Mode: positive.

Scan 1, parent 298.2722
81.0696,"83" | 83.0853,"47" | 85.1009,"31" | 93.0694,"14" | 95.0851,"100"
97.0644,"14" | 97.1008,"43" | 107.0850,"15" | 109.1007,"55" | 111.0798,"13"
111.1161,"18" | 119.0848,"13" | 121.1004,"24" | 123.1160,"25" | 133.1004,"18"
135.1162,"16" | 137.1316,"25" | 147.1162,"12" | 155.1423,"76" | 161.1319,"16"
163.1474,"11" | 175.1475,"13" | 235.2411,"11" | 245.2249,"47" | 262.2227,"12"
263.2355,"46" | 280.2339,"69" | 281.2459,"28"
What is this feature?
Fragment formulas: 245.2249 C18H29+, 155.1423 C10H19O+, 109.1007 C8H13+, 95.0851 C7H11+, 83.0853 C6H11+, 81.0696 C6H9+. Ion formula C18H36NO2+; adduct and structure open. Class: Fatty Acyls. (p = 1.00). Elutes at 630 s.

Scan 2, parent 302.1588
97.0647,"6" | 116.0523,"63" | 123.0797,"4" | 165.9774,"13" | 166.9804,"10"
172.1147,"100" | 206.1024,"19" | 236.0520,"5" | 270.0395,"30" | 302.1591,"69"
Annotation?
Not annotated. Elutes at 639 s.

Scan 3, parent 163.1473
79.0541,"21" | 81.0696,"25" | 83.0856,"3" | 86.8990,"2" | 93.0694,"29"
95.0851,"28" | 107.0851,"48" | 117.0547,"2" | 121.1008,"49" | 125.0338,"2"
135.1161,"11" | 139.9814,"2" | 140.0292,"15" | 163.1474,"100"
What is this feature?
Ion formula C12H19+; adduct and structure open. Possibly formed in the source. (p = 1.00). Elutes at 545 s.

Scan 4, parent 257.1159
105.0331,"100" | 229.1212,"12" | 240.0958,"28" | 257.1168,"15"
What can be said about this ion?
Ion formula C16H17O3+; adduct and structure open. (p = 0.99). Elutes at 582 s.

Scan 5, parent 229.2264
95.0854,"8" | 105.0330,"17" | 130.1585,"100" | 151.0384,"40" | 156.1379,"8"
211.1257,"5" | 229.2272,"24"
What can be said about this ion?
Peaks explained: 156.1379 C9H18NO+, 130.1585 C8H20N+, 95.0854 C7H11+. Ion C13H29N2O+, likely [M+H]+ of C13H28N2O; structure open. (p = 0.97). Elutes at 597 s.
Possible structures for C13H28N2O [M+H]+ (probability): 1,1,3-tributylurea, CCCCNC(=O)N(CCCC)CCCC 0.22; something else 0.78

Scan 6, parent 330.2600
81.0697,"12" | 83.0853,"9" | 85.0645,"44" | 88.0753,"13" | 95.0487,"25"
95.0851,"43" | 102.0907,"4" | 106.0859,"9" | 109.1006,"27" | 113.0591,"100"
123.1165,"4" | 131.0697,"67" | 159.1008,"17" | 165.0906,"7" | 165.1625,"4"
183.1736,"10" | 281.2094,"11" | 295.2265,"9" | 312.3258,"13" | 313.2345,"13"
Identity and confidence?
Ion formula C16H37NNaO4+; adduct and structure open. Another ion of the same compound would help confirm this. (p = 0.92). Elutes at 624 s.

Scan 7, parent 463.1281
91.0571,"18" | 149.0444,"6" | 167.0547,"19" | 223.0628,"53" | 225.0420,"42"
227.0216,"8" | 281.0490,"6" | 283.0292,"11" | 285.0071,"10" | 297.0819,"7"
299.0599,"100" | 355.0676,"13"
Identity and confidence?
Ion formula C23H22F3N2O3S+; adduct and structure open. (p = 0.99). Elutes at 654 s.

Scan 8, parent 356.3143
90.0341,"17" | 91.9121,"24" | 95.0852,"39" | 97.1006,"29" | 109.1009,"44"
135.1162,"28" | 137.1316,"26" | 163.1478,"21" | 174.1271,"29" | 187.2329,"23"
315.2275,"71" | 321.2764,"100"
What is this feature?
Peaks explained: 321.2764 C21H37O2+, 109.1009 C8H13+, 95.0852 C7H11+. Ion formula C21H42NO3+; adduct and structure open. (p = 0.99). Elutes at 644 s.

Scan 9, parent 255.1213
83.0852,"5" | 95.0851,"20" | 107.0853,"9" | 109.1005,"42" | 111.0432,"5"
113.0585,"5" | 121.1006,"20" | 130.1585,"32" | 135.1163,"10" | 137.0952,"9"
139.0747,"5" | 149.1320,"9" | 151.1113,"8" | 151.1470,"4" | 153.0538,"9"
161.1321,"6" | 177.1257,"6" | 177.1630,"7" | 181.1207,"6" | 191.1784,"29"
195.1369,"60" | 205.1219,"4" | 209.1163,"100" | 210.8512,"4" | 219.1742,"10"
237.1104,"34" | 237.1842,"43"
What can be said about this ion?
Fragments: 237.1104 C13H17O4+, 209.1163 C12H17O3+, 135.1163 C10H15+, 121.1006 C9H13+, 109.1005 C8H13+, 95.0851 C7H11+. Ion C13H19O5+, likely [M+H]+ of C13H18O5; structure open. (p = 0.94). Elutes at 554 s.

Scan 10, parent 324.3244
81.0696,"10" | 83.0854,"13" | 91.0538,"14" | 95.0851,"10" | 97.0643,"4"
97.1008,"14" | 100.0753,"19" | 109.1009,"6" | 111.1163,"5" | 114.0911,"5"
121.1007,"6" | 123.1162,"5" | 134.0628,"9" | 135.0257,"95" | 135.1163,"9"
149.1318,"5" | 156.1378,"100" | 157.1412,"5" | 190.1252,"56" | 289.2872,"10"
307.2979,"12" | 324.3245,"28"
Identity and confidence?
Ion formula C21H42NO+; adduct and structure open. Another ion of the same compound would help confirm this. (p = 0.95). Elutes at 657 s.

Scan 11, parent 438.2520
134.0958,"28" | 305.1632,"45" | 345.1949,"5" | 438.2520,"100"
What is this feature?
Peaks explained: 345.1949 C23H25N2O+, 305.1632 C20H21N2O+, 134.0958 C9H12N+. Ion C29H32N3O+, likely [M+H]+ of C29H31N3O; structure open. (p = 0.91). Elutes at 566 s.

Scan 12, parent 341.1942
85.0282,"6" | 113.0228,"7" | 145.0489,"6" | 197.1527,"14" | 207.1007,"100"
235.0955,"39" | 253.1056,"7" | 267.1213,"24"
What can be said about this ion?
Ion C18H29O6+, likely [M+H]+ of C18H28O6; structure open. (p = 0.90). Elutes at 594 s.

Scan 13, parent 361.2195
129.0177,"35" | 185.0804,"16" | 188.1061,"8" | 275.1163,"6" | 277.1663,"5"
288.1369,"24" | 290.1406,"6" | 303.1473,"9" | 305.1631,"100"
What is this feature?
No confident match or formula. Elutes at 633 s.

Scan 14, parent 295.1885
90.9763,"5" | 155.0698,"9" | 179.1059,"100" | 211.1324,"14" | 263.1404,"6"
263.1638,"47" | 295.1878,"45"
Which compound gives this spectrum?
Ion C17H27O4+, likely [M+H]+ of C17H26O4; structure open. (p = 0.91). Elutes at 643 s.

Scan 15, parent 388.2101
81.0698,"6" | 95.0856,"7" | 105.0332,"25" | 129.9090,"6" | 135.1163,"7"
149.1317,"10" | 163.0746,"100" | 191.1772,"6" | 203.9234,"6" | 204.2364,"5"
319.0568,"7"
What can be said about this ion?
Fragment formulas: 163.0746 C10H11O2+, 105.0332 C7H5O+. Ion formula C22H30NO5+; adduct and structure open. (p = 0.96). Elutes at 626 s.

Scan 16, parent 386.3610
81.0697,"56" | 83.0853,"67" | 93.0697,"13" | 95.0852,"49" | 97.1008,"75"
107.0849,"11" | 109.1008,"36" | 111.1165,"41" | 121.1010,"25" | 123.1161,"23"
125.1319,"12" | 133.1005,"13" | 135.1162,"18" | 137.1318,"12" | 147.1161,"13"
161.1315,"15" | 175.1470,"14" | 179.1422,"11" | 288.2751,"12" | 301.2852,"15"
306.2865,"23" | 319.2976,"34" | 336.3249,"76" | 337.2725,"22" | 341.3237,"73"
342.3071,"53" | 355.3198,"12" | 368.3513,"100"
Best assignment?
Tentative composition C23H48NO3+. (p = 0.84). Elutes at 659 s.

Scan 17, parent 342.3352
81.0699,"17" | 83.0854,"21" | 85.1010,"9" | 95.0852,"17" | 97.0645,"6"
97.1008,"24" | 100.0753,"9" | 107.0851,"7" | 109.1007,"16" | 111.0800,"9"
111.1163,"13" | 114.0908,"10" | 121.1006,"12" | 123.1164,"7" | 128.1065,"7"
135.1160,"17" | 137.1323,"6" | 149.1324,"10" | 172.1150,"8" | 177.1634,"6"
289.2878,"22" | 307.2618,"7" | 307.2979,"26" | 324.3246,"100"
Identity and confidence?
Assigned ions: 324.3246 C21H42NO+, 307.2979 C21H39O+, 289.2878 C21H37+, 135.1160 C10H15+, 97.1008 C7H13+, 83.0854 C6H11+. Ion formula C21H44NO2+; adduct and structure open. (p = 1.00). Elutes at 657 s.

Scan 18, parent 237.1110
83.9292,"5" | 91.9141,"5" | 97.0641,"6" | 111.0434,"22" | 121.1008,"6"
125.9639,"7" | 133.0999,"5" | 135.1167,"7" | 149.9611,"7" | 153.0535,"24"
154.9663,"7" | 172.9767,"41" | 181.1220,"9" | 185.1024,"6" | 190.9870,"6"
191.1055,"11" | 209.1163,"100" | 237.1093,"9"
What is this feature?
Ion formula C13H17O4+; adduct and structure open. (p = 1.00). Elutes at 606 s.

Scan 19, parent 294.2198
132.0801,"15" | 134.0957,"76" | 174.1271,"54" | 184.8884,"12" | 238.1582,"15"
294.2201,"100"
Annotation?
Ion C21H28N+, likely [M+H]+ of C21H27N; structure open. (p = 1.00). Elutes at 635 s.

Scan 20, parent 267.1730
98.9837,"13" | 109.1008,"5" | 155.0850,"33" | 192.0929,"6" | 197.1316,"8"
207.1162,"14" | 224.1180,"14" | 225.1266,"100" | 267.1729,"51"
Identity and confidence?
Ion formula C19H23O+; adduct and structure open. (p = 0.96). Elutes at 640 s.

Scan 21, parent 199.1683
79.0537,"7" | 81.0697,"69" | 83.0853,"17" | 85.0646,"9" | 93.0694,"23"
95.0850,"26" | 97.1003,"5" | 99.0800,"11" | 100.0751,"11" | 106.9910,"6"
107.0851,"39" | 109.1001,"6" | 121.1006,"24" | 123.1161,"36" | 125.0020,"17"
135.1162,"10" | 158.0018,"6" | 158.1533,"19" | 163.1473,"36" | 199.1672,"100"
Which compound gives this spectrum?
Ion formula C12H23O2+; adduct and structure open. (p = 1.00). Elutes at 518 s.

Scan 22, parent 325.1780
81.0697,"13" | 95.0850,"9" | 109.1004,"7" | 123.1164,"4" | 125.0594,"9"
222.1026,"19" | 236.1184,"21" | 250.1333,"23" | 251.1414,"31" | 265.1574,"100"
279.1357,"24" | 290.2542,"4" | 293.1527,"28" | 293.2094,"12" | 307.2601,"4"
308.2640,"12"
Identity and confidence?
Peaks explained: 293.1527 C20H21O2+, 265.1574 C19H21O+, 251.1414 C18H19O+. Tentative composition C21H25O3+. (p = 0.87). Elutes at 642 s.

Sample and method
Source given for the study: environmental samples
MS platform: Q Exactive
Study design: Non-targeted LC-MS/MS of dissolved organic matter extracted from Amazon rain-forest soil water. Samples appear to be taken at several sites, replicate plots and depths or times, alongside blanks and QC runs.
Extract: solid phase extraction (PPL), methanol
Material: soil dissolved organic matter
Method: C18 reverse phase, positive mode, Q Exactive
Setting: Amazon rain-forest soil
Title: Soil DOM
Repository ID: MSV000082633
